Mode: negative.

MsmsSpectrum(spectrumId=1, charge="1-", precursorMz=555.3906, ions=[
    (555.3907, 100, "precursor"),
    (255.2330, 64, "C16H31O2-"),
    (225.1132, 54, "C12H17O4-"),
    (207.1026, 31, "C12H15O3-"),
    (181.1234, 26, "C11H17O2-"),
    (243.1232, 18),
    (99.0087, 14, "C4H3O3-"),
    (199.1337, 11, "C11H19O3-"),
    (163.1127, 11, "C11H15O-"),
    (125.0971, 9, "C8H13O-"),
    (317.1612, 7, "C15H25O7-"),
    (71.0501, 2),
    (299.1513, 2),
    (255.2602, 2),
    (275.9082, 1),
    (315.6647, 1)
])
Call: The ion is C31H55O8-. Class: Fatty Acyls. Collision energy 27.5.

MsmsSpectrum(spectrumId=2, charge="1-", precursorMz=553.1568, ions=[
    (137.0244, 100, "C7H5O3-"),
    (127.0764, 32, "C7H11O2-"),
    (93.0345, 30, "C6H5O-"),
    (553.1566, 23, "precursor"),
    (171.0662, 14, "C8H11O4-")
])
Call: Likely formula C25H30O14 ([M-H]-, ion C25H29O14-). Collision energy 27.5.

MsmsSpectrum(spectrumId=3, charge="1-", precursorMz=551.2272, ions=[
    (515.2499, 100, "C25H39O11- (loss of HCl)"),
    (59.0138, 87, "C2H3O2-"),
    (99.0451, 72, "C5H7O2-"),
    (125.0246, 50, "C6H5O3-"),
    (57.0345, 44, "C3H5O-"),
    (413.2169, 37),
    (101.0243, 18, "C4H5O3-"),
    (71.0138, 13, "C3H3O2-"),
    (471.2597, 13, "C24H39O9- (loss of CHClO2)"),
    (113.0244, 7, "C5H5O3-"),
    (371.2058, 5),
    (507.2766, 4),
    (143.0345, 4),
    (85.0294, 4),
    (437.7986, 4),
    (109.1260, 3),
    (271.8676, 3),
    (162.1018, 3),
    (80.9079, 3),
    (143.8970, 3),
    (164.8572, 3),
    (55.0545, 2)
])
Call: Likely formula C25H40O11 ([M+Cl]-, ion C25H40ClO11-). Collision energy 27.5.

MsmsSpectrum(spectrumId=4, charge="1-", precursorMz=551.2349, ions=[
    (57.0345, 100, "C3H5O-"),
    (551.2349, 94, "precursor"),
    (99.0451, 76, "C5H7O2-"),
    (59.0138, 72, "C2H3O2-"),
    (407.1920, 61, "C18H31O10-"),
    (101.0242, 30, "C4H5O3-"),
    (125.0245, 23, "C6H5O3-"),
    (263.1499, 14, "C12H23O6-"),
    (449.2035, 14, "C20H33O11-"),
    (305.1610, 8, "C14H25O7-"),
    (71.0137, 4, "C3H3O2-"),
    (85.0295, 4),
    (113.0241, 4),
    (161.0452, 4),
    (287.2217, 3),
    (407.1420, 3),
    (405.1787, 2),
    (73.0293, 2),
    (143.0350, 2)
])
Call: The ion is C24H39O14-. Collision energy 27.5.

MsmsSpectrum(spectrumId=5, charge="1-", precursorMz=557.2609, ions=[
    (99.0451, 100, "C5H7O2-"),
    (59.0138, 86, "C2H3O2-"),
    (57.0345, 52, "C3H5O-"),
    (125.0244, 46, "C6H5O3-"),
    (455.2296, 15, "C23H35O9-"),
    (101.0243, 13, "C4H5O3-"),
    (557.2605, 11, "precursor"),
    (513.2717, 8, "C26H41O10- (loss of CO2)"),
    (143.0349, 7, "C6H7O4-"),
    (413.2194, 7, "C21H33O8-"),
    (71.0138, 2)
])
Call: The ion is C27H41O12-. Collision energy 27.5.

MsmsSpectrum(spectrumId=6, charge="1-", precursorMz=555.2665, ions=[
    (555.2678, 100, "precursor"),
    (59.0138, 38, "C2H3O2-"),
    (375.2029, 36, "C18H31O8-"),
    (101.0244, 26, "C4H5O3-"),
    (71.0138, 20, "C3H3O2-"),
    (89.0243, 19, "C3H5O3-"),
    (113.0245, 13, "C5H5O3-"),
    (351.2184, 12),
    (85.0296, 10, "C4H5O2-"),
    (119.0350, 8, "C4H7O4-"),
    (73.0296, 4, "C3H5O2-"),
    (83.0138, 3, "C4H3O2-"),
    (99.0090, 2, "C4H3O3-"),
    (161.0453, 2, "C6H9O5-"),
    (181.0502, 2, "C9H9O4-"),
    (61.9884, 2),
    (101.8548, 2),
    (104.9043, 1)
])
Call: The ion is C24H43O14-. Collision energy 27.5.

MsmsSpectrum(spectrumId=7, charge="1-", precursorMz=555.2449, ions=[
    (99.0451, 100, "C5H7O2-"),
    (59.0138, 74, "C2H3O2-"),
    (57.0345, 63, "C3H5O-"),
    (125.0243, 54, "C6H5O3-"),
    (101.0243, 22, "C4H5O3-"),
    (555.2482, 13, "precursor"),
    (143.0351, 11, "C6H7O4-"),
    (73.0294, 7, "C3H5O2-"),
    (71.0138, 6, "C3H3O2-"),
    (113.0242, 5, "C5H5O3-"),
    (453.2142, 5, "C23H33O9-"),
    (203.0566, 4, "C8H11O6-"),
    (511.2560, 4, "C26H39O10- (loss of CO2)"),
    (89.0247, 3)
])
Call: The ion is C27H39O12-. Class: Saccharolipids. Collision energy 27.5.

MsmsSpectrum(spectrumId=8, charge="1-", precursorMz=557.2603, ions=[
    (99.0451, 100, "C5H7O2-"),
    (59.0138, 97, "C2H3O2-"),
    (57.0345, 56, "C3H5O-"),
    (125.0243, 47, "C6H5O3-"),
    (101.0244, 17, "C4H5O3-"),
    (455.2284, 14, "C23H35O9-"),
    (413.2192, 10, "C21H33O8-"),
    (143.0350, 9, "C6H7O4-"),
    (113.0244, 3),
    (513.2753, 3),
    (329.2320, 3),
    (71.0137, 3),
    (331.1615, 2)
])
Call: The ion is C27H41O12-. Collision energy 27.5.

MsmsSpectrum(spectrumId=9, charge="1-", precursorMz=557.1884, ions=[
    (557.1877, 100, "precursor"),
    (57.0345, 97, "C3H5O-"),
    (59.0138, 88, "C2H3O2-"),
    (99.0451, 83, "C5H7O2-"),
    (413.1456, 80, "C19H25O10-"),
    (101.0244, 28, "C4H5O3-"),
    (125.0244, 26, "C6H5O3-"),
    (455.1561, 16, "C21H27O11-"),
    (161.0454, 13, "C6H9O5-"),
    (269.1040, 12, "C13H17O6-"),
    (311.1132, 9, "C15H19O7-"),
    (71.0138, 9, "C3H3O2-"),
    (113.0241, 6, "C5H5O3-"),
    (143.0349, 5, "C6H7O4-"),
    (73.0294, 3),
    (85.0293, 3),
    (83.0135, 2),
    (351.1472, 2)
])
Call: Likely formula C25H34O14 ([M-H]-, ion C25H33O14-). Class: Saccharolipids. Collision energy 27.5.

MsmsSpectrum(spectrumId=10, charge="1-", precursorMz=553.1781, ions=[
    (553.1771, 100, "precursor"),
    (127.0765, 69, "C7H11O2-"),
    (421.1352, 31, "C17H25O12-"),
    (113.0244, 24, "C5H5O3-"),
    (267.0721, 18, "C9H15O9-"),
    (109.0658, 15, "C7H9O-"),
    (249.0621, 15, "C9H13O8-"),
    (71.0138, 12, "C3H3O2-"),
    (85.0294, 9, "C4H5O2-"),
    (59.0139, 9, "C2H3O2-"),
    (149.0459, 9, "C5H9O5-"),
    (75.0088, 8, "C2H3O3-"),
    (89.0244, 7, "C3H5O3-"),
    (99.0088, 6, "C4H3O3-"),
    (171.0661, 5, "C8H11O4-"),
    (153.0555, 5, "C8H9O3-"),
    (87.0086, 5, "C3H3O3-"),
    (165.0555, 5, "C9H9O3-"),
    (95.0137, 3, "C5H3O2-"),
    (245.1022, 2),
    (103.0034, 2),
    (72.9929, 1),
    (231.0500, 1),
    (175.0240, 1)
])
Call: Tentative composition C22H33O16-. Collision energy 27.5.

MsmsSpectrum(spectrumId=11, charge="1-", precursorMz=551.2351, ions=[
    (57.0345, 100, "C3H5O-"),
    (551.2347, 92, "precursor"),
    (59.0138, 76, "C2H3O2-"),
    (99.0452, 74, "C5H7O2-"),
    (407.1927, 60, "C18H31O10-"),
    (101.0243, 30, "C4H5O3-"),
    (125.0243, 23, "C6H5O3-"),
    (263.1503, 20, "C12H23O6-"),
    (88.9880, 19, "C2HO4-"),
    (449.2034, 16, "C20H33O11-"),
    (407.2651, 9),
    (161.0454, 8, "C6H9O5-"),
    (305.1600, 6, "C14H25O7-"),
    (71.0137, 6, "C3H3O2-"),
    (507.1271, 3),
    (85.0293, 3),
    (113.0241, 3),
    (301.0605, 3),
    (73.0293, 2),
    (143.0349, 2),
    (449.2694, 2)
])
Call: The ion is C24H39O14-. Collision energy 27.5.

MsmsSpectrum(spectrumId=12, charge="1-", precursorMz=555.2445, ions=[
    (555.2485, 100, "precursor"),
    (411.2028, 83, "C21H31O8-"),
    (59.0139, 50, "C2H3O2-"),
    (57.0345, 48, "C3H5O-"),
    (99.0451, 45, "C5H7O2-"),
    (71.0138, 36, "C3H3O2-"),
    (101.0244, 34, "C4H5O3-"),
    (231.1394, 31, "C15H19O2-"),
    (113.0246, 29, "C5H5O3-"),
    (393.1931, 28, "C21H29O7-"),
    (125.0244, 27, "C6H5O3-"),
    (89.0244, 23, "C3H5O3-"),
    (453.2111, 20),
    (152.0841, 18, "C9H12O2-•"),
    (249.1505, 17, "C15H21O3-"),
    (161.0457, 16, "C6H9O5-"),
    (153.0919, 16, "C9H13O2-"),
    (85.0296, 14, "C4H5O2-"),
    (73.0295, 11, "C3H5O2-"),
    (211.1343, 8, "C12H19O3-"),
    (229.1444, 7, "C12H21O4-"),
    (327.2197, 6),
    (119.0352, 5, "C4H7O4-"),
    (95.0138, 4, "C5H3O2-"),
    (187.1127, 4, "C13H15O-"),
    (171.1024, 4, "C9H15O3-"),
    (143.0347, 4, "C6H7O4-"),
    (152.9959, 3)
])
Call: The ion is C27H39O12-. Class: Saccharolipids. Collision energy 27.5.

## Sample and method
Organism listed for the study: Astragalus membranaceus
Instrument: Q Exactive
Study: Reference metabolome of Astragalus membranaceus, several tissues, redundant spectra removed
